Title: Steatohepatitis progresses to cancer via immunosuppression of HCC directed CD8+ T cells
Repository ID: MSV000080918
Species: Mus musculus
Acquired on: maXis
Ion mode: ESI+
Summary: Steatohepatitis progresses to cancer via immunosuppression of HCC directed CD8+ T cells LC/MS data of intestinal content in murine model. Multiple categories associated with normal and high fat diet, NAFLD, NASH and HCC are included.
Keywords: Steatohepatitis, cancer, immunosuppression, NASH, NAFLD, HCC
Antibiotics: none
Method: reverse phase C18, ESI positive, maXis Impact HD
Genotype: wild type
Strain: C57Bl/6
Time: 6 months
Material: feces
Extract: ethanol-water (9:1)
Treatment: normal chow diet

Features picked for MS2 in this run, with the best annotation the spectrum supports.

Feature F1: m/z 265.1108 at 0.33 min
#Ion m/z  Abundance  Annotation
84.047  4
98.059  5
116.070  15
118.085  10
122.071  100  C6H8N3+
123.075  8
130.050  4
132.076  9
134.027  4
144.047  33
147.115  4
173.038  4
246.064  4
246.099  10
246.132  7
248.111  12
255.036  4
265.111  22  C12H17N4OS+ (precursor)
Assignment: Composition C12H17N4OS+; not identified further. Class: Diazines.

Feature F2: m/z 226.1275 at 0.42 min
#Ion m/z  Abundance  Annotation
84.082  13
85.029  36  C4H5O2+
91.041  35
112.052  27
126.054  8
127.040  27
141.017  6
145.049  73  C6H9O4+
152.071  5
153.064  6
156.078  5
163.059  100  C6H11O5+
164.061  15
165.070  6
180.086  30  C6H14NO5+
209.099  15
209.128  12
219.159  7
Assignment: Composition C8H20NO6+; not identified further. Class: Organooxygen compounds.

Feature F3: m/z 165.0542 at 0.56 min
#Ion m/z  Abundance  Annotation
84.082  6
84.960  7
100.975  6
119.050  29  C8H7O+
122.034  6
123.044  64  C7H7O2+
124.030  4
124.047  6
128.024  5
138.900  6
140.043  4
142.030  4
146.073  4
147.044  34  C9H7O2+
148.049  13
151.031  4
156.022  4
165.054  100  C9H9O3+ (precursor)
Assignment: Composition C9H9O3+; not identified further.

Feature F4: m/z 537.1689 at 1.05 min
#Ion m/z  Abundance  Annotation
136.061  23
137.045  100
138.045  8
152.055  5  C4H10NO5+
159.022  2
268.104  34
269.087  24
270.092  6
284.094  5
Assignment: Composition C20H25N8O10+; not identified further. Class: Purine nucleosides.
Chance of each structure for C10H12N4O5 [2M+H]+: Inosine, O=c1nc[nH]c2c1ncn2C1OC(CO)C(O)C1O (30%) | something else (70%)

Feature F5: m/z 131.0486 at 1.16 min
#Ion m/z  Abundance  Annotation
83.934  10
84.961  23
85.065  12
86.095  8
102.969  7
103.054  100  C8H7+
113.940  7
116.987  6
131.050  55  C9H7O+ (precursor)
Assignment: Composition C9H7O+; not identified further.
Chance of each structure for C9H8O2 [M+H-H2O]+: Cinnamic acid, O=C(O)C=Cc1ccccc1 (30%) | something else (70%)

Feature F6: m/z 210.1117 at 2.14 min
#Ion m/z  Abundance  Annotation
79.056  10
84.082  6  C5H10N+
96.045  6  C5H6NO+
121.063  8
130.062  6
136.075  77  C8H10NO+
146.059  8  C9H8NO+
152.011  7
156.093  6
167.120  6
174.111  8
175.120  11
187.098  10
192.035  6
193.085  41  C11H13O3+
194.089  6
201.113  7
210.114  100  C11H16NO3+ (precursor)
Assignment: C11H16NO3+; most likely C11H15NO3 as [M+H]+. No structure assigned.
Chance of each structure for C11H15NO3 [M+H]+: Tyrosine ethyl ester, CCOC(=O)C(N)Cc1ccc(O)cc1 (26%) | something else (74%)

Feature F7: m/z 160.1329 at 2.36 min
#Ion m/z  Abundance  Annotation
86.097  82  C5H12N+
87.093  2
95.017  3
98.977  4
114.090  2
114.128  2
131.968  2
133.084  2
160.133  100  C8H18NO2+ (precursor)
Assignment: Composition C8H18NO2+; not identified further.

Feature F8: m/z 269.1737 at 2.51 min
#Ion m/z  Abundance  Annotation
107.048  3
107.085  3  C8H11+
131.085  3  C10H11+
147.116  3  C11H15+
165.090  3
173.133  4  C13H17+
175.112  4  C12H15O+
179.106  4
187.149  3  C14H19+
191.070  8
191.142  5  C13H19O+
193.123  9  C12H17O2+
205.158  5  C14H21O+
215.141  3
233.153  18  C15H21O2+
251.164  18  C15H23O3+
252.167  3
269.174  100  C15H25O4+ (precursor)
Assignment: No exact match. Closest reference: 14-Hydroxy-Parthenolide, C=C1C(=O)OC2C1CCC(CO)=CCCC1(C)OC21 ([M+H]+ 265.1434), shifted by +4.0313 (+H4). 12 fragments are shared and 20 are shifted. That gives C15H24O4 ([M+H]+). The link is tentative.

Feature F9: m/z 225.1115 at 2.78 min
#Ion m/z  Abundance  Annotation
119.086  39
121.064  5  C8H9O+
125.061  7
133.103  9
137.095  23  C9H13O+
147.081  6  C10H11O+
149.059  6  C9H9O2+
149.092  5
155.070  8  C8H11O3+
161.096  29  C11H13O+
165.090  90  C10H13O2+
167.106  5  C10H15O2+
179.081  6
179.107  100  C11H15O2+
189.089  12
207.101  13  C12H15O3+
208.105  7
225.113  27  C12H17O4+ (precursor)
Assignment: Composition C12H17O4+; not identified further.

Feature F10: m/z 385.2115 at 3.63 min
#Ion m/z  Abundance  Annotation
121.065  9  C8H9O+
149.059  10  C9H9O2+
150.064  1
219.147  1
220.133  41  C13H18NO2+
221.135  4
237.159  39  C13H21N2O2+
238.162  5
383.206  1
385.211  100
Assignment: Composition C22H29N2O4+; not identified further.

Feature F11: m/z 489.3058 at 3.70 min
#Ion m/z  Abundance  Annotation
86.096  43  C5H12N+
115.089  18
120.080  37  C8H10N+
122.026  18
129.102  46  C6H13N2O+
143.078  22
229.116  17
229.153  35
233.164  85  C14H21N2O+
261.159  90  C15H21N2O2+
292.104  21  C14H16N2O5+•
374.243  100  C21H32N3O3+
474.253  21
486.274  28
486.317  18
487.257  38
487.341  36
487.766  22
Assignment: Composition C26H41N4O5+; not identified further.

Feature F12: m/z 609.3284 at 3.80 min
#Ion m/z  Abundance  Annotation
129.104  11
271.140  15  C11H19N4O4+
301.155  10  C17H21N2O3+
331.165  13  C18H23N2O4+
343.167  14
344.173  28  C19H24N2O4+•
359.162  41
360.164  17
394.211  11  C23H28N3O3+
466.235  88
467.240  41
468.244  36
469.245  10
591.317  47  C33H43N4O6+
592.326  16  C33H44N4O6+•
606.298  11
607.323  12
609.329  100
Assignment: C33H45N4O7+; most likely C33H44N4O7 as [M+H]+. No structure assigned.

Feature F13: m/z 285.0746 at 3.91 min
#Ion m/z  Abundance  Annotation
155.184  2
168.057  4  C12H8O+•
170.069  2
179.086  1  C14H11+
196.053  2  C13H8O2+•
214.062  3  C13H10O3+•
225.057  2
226.061  2  C14H10O3+•
229.085  3  C14H13O3+
242.056  5  C14H10O4+•
253.050  2  C15H9O4+
255.149  2
257.081  3  C15H13O4+
265.181  2
267.188  1
270.051  13  C15H10O5+•
271.063  1
285.074  100  C16H13O5+ (precursor)
Assignment: Composition C16H13O5+; not identified further.

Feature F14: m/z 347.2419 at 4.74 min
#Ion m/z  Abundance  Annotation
109.101  6  C8H13+
121.101  5  C9H13+
131.084  6  C10H11+
135.119  7
149.099  5
161.135  7
163.112  5  C11H15O+
186.136  6
229.192  10
275.199  40  C18H27O2+
276.200  8
293.167  5
293.211  100  C18H29O3+
294.215  12
311.220  54  C18H31O4+
312.178  7
312.227  12
345.194  6
Assignment: C18H35O6+; most likely C18H34O6 as [M+H]+. No structure assigned. Class: Fatty Acyls.
Chance of each structure for C18H34O6 [M+H]+: Phloionic acid, O=C(O)CCCCCCCC(O)C(O)CCCCCCCC(=O)O (46%) | 13-(2,3-dihydroxycyclopentyl)-6,7-dihydroxytridecanoic acid, O=C(O)CCCCC(O)C(O)CCCCCCC1CCC(O)C1O (3%) | something else (51%)

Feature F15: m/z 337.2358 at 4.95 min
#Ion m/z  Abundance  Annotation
93.069  11  C7H9+
129.071  30  C10H9+
143.085  11  C11H11+
147.081  15  C10H11O+
155.086  13  C12H11+
163.113  15
165.131  11
187.147  13  C14H19+
199.112  11
248.142  14  C15H20O3+•
258.190  17
265.217  28  C17H29O2+
289.205  12
291.232  18  C19H31O2+
293.210  16  C18H29O3+
301.218  32
302.219  25
319.228  100  C20H31O3+
Assignment: Composition C20H33O4+; not identified further.

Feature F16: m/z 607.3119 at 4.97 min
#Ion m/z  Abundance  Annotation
166.083  9
180.107  11
291.173  8  C21H23O+
299.141  9
301.157  12  C22H21O+
333.187  7
346.187  7  C16H28NO7+
348.201  9  C16H30NO7+
406.213  10
464.215  39  C26H30N3O5+
465.222  32  C26H31N3O5+•
466.231  16  C26H32N3O5+
589.302  100  C33H41N4O6+
589.360  10
590.303  31
604.319  11
605.309  11
607.312  56  C33H43N4O7+ (precursor)
Assignment: C33H43N4O7+; most likely C33H42N4O7 as [M+H]+. No structure assigned. Class: Tetrapyrroles and derivatives.

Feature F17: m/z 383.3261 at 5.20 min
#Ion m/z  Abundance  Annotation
81.070  4
95.086  5  C7H11+
133.099  3
171.110  2
175.076  2
198.152  3
199.148  2
231.213  4
330.274  4
348.287  36  C22H38NO2+
349.292  4
351.238  2
363.292  2
364.242  2
365.315  100  C22H41N2O2+
366.321  21
381.306  5
383.326  30  C22H43N2O3+ (precursor)
Assignment: C22H43N2O3+; most likely C22H42N2O3 as [M+H]+. No structure assigned.

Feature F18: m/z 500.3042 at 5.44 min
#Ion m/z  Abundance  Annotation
119.087  12
149.094  11
173.130  12
187.149  12
189.169  15
201.168  13  C12H25S+
301.184  10  C16H29O3S+
339.267  21  C24H35O+
464.285  100  C26H42NO4S+
465.279  12
467.323  11  C26H45NO6+•
477.282  10
483.301  12  C26H45NO5S+•
484.310  10
489.203  10
498.297  14
498.334  16
500.310  19
Assignment: Composition C26H46NO6S+; not identified further. Class: Steroids and steroid derivatives.
Chance of each structure for C26H45NO6S [M+H]+: Taurodeoxycholic acid, CC(CCC(=O)NCCS(=O)(=O)O)C1CCC2C3CCC4CC(O)CCC4(C)C3CC(O)C12C (26%) | CC(CCC(=O)NCCS(=O)(=O)O)C1CCC2C1C(C)CC1C2C(O)CC2CC(O)CCC21C (6%) | CC(CCC(=O)NCCS(=O)(=O)O)C1CCC2C3C(O)CC4C(O)CCCC4(C)C3CCC12C (5%) | something else (63%)

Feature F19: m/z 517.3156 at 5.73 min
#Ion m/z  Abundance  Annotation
142.940  19
175.145  13
233.156  15
391.300  16  C28H39O+
407.294  18  C28H39O2+
425.311  17
435.287  23  C29H39O3+
453.302  35
463.281  15  C30H39O4+
471.309  69  C29H43O5+
481.291  36  C30H41O5+
482.302  21  C30H42O5+•
499.242  15
499.306  94  C30H43O6+
500.308  19
514.348  30
515.348  19
517.314  100  C30H45O7+ (precursor)
Assignment: Composition C30H45O7+; not identified further.

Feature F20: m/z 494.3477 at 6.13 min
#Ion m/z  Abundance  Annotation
85.029  10  C4H5O2+
123.045  14
144.100  2
149.057  2
305.247  3  C20H33O2+
306.254  2  C20H34O2+•
332.705  1
333.242  21  C21H33O3+
334.240  1
343.277  1
389.267  1  C24H37O4+
435.276  3  C25H39O6+
439.355  1
443.336  1
456.293  1
476.404  1
492.309  1
494.346  100  C28H48NO6+ (precursor)
Assignment: Fragments are those of a acylcarnitine. Mass fits CAR 21:4;O2, C28H47NO6, as [M+H]+.

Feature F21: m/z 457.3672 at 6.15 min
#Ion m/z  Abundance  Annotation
95.086  12  C7H11+
109.102  14  C8H13+
111.080  17  C7H11O+
121.101  20  C9H13+
133.100  12  C10H13+
135.117  17  C10H15+
149.133  14  C11H17+
161.132  16  C12H17+
163.148  30  C12H19+
177.162  14
189.162  11
203.183  18
221.153  14  C14H21O2+
421.347  16  C30H45O+
427.353  14
439.356  100  C30H47O2+
440.361  21
457.366  82  C30H49O3+ (precursor)
Assignment: Level 3: related to the [M+H-H2O]+ ion of Panaxadiol, CC1(C)CCCC(C)(C2CCC3(C)C2C(O)CC2C4(C)CCC(O)C(C)(C)C4CCC23C)O1, with +O -H2 (+13.9793 Da). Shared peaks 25, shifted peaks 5. Ion formula C30H49O3+. The link is tentative.

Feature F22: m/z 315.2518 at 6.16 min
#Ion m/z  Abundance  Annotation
81.071  19  C6H9+
83.086  6  C6H11+
95.086  21  C7H11+
109.101  15  C8H13+
121.100  7  C9H13+
123.117  11  C9H15+
135.117  8  C10H15+
137.132  8  C10H17+
155.105  8
165.126  7  C11H17O+
173.117  8
243.209  8  C18H27+
261.221  21  C18H29O+
279.231  100  C18H31O2+
280.234  21
297.239  29
298.244  9
315.253  6  C18H35O4+ (precursor)
Assignment: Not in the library, but it fragments like FA 18:2;O offset by +18.0106 = +H2O. 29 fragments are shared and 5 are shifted. That gives C18H35O4+. The link is tentative.

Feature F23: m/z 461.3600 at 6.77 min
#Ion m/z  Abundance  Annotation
119.085  13  C9H11+
135.116  12  C10H15+
147.122  16
161.130  19
175.148  29  C13H19+
177.163  12  C13H21+
189.163  19  C14H21+
199.150  16
217.157  12  C15H21O+
357.278  24  C24H37O2+
367.300  31  C26H39O+
368.302  12
407.332  28  C29H43O+
425.341  64  C29H45O2+
426.348  16  C29H46O2+•
443.350  100  C29H47O3+
444.353  27
449.251  12
Assignment: Composition C29H49O4+; not identified further.

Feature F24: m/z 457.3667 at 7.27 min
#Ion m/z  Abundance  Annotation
95.086  15  C7H11+
121.101  9  C9H13+
133.100  8  C10H13+
135.117  8  C10H15+
147.116  9  C11H15+
149.132  12  C11H17+
161.133  9  C12H17+
163.148  8  C12H19+
175.148  8  C13H19+
189.163  9  C14H21+
193.159  7
201.163  7  C15H21+
203.178  11  C15H23+
219.174  12  C15H23O+
263.200  11
421.344  20  C30H45O+
439.358  35  C30H47O2+
457.368  100  C30H49O3+ (precursor)
Assignment: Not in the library, but it fragments like 2a-Acetoxy-3,22-stictandione (CC(=O)OC1CC2(C)C(CCC3(C)C2CCC2C4(C)CCC(C)(C)C(=O)C4CCC23C)C(C)(C)C1=O) offset by -42.0106 = -C2H2O. 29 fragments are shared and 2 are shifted. Formula C30H48O3, [M+H]+. The link is tentative.

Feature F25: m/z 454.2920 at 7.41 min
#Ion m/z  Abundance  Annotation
76.020  8
81.070  13  C6H9+
137.127  9
155.008  7
162.021  12
179.047  13  C6H12O4P+
180.053  13
184.073  8  C5H15NO4P+
282.280  42  C18H36NO+
283.287  20
313.275  100  C19H37O3+
313.673  12
314.173  8  C12H29NO6P+
314.273  9
331.214  11
393.241  11  C19H38O6P+
452.773  11
454.293  44  C21H45NO7P+ (precursor)
Assignment: Composition C21H45NO7P+; not identified further. Class: Glycerophospholipids.

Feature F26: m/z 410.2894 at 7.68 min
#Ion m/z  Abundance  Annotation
110.061  6
117.071  3  C9H9+
119.089  4
152.073  3
154.049  4
164.035  5
180.068  16
184.072  4  C9H12O4+•
198.078  11
304.263  6  C20H34NO+
322.276  7  C20H36NO2+
330.283  5
346.275  5  C22H36NO2+
374.268  17  C23H36NO3+
375.275  6  C23H37NO3+•
392.279  23  C23H38NO4+
393.298  3
410.290  100  C23H40NO5+ (precursor)
Assignment: Composition C23H40NO5+; not identified further.

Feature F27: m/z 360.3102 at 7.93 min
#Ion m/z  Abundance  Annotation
81.071  22
95.087  41
109.101  35  C8H13+
121.100  11  C9H13+
133.103  19
135.114  11
145.100  11  C11H13+
165.128  15
173.118  11  C9H17O3+
201.150  13
243.215  11
261.221  22  C18H29O+
279.231  100  C18H31O2+
280.234  17
297.242  19  C18H33O3+
325.274  50  C20H37O3+
326.277  22
343.279  13
Assignment: C20H42NO4+; most likely C20H38O4 as [M+NH4]+. No structure assigned. Class: Fatty Acyls.

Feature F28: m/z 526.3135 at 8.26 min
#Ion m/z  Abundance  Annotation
85.104  2
184.072  12  C9H12O4+•
341.304  100  C21H41O3+
342.309  15
343.311  3
354.295  4
524.365  8
526.316  5  C24H49NO9P+ (precursor)
Assignment: Composition C24H49NO9P+; not identified further. Class: Glycerophospholipids.

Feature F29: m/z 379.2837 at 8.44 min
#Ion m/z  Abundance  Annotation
95.087  10
121.096  9
123.044  55  C7H7O2+
135.080  8  C9H11O+
137.136  9
149.046  9
165.102  8
258.114  10
295.953  12
331.865  9
333.290  14
337.213  12
361.222  9
361.272  100  C23H37O3+
362.279  14  C23H38O3+•
363.297  9
377.257  15
379.286  66  C23H39O4+ (precursor)
Assignment: Composition C23H39O4+; not identified further.

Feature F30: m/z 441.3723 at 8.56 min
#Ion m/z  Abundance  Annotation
95.086  8  C7H11+
135.116  8  C10H15+
161.132  8  C12H17+
163.147  12  C12H19+
175.148  7  C13H19+
189.163  8  C14H21+
203.179  16  C15H23+
207.173  8
215.179  8  C16H23+
217.193  8  C16H25+
219.174  8  C15H23O+
221.189  14  C15H25O+
229.195  8  C17H25+
233.191  9  C16H25O+
247.204  11  C17H27O+
423.361  45  C30H47O+
424.365  14
441.372  100  C30H49O2+ (precursor)
Assignment: Tentative: Soyaspongenol C (C30H48O2, [M+H]+), CC1(C)C=CC2(C)CCC3(C)C(=CCC4C5(C)CCC(O)C(C)(CO)C5CCC43C)C2C1, or a close isomer.

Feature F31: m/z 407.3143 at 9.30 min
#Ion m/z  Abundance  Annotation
92.062  9
101.073  8
109.098  17
123.044  66  C7H7O2+
124.051  10  C7H8O2+•
127.006  8
163.078  15
183.040  17
243.121  7
273.192  10
338.200  8
355.840  11
361.334  10
387.259  14
389.305  100  C25H41O3+
390.315  30  C25H42O3+•
405.283  12
407.320  19
Assignment: Composition C25H43O4+; not identified further.

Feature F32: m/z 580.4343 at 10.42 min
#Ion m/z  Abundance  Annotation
104.107  26  C5H14NO+
124.999  10  C2H6O4P+
153.019  3
184.045  8
184.073  63  C5H15NO4P+
185.075  8
203.988  4
251.126  4  C14H19O4+
336.292  5
342.204  7  C14H33NO6P+
426.318  6
435.348  4  C27H47O4+
562.466  4
564.439  5
573.908  3
577.438  5
578.491  5
580.433  100  C30H63NO7P+ (precursor)
Assignment: LPC 22:0, C30H62NO7P, [M+H]+; lysophosphatidylcholine by its class-specific fragments. Branching and the place of the chain on the backbone are not determined.
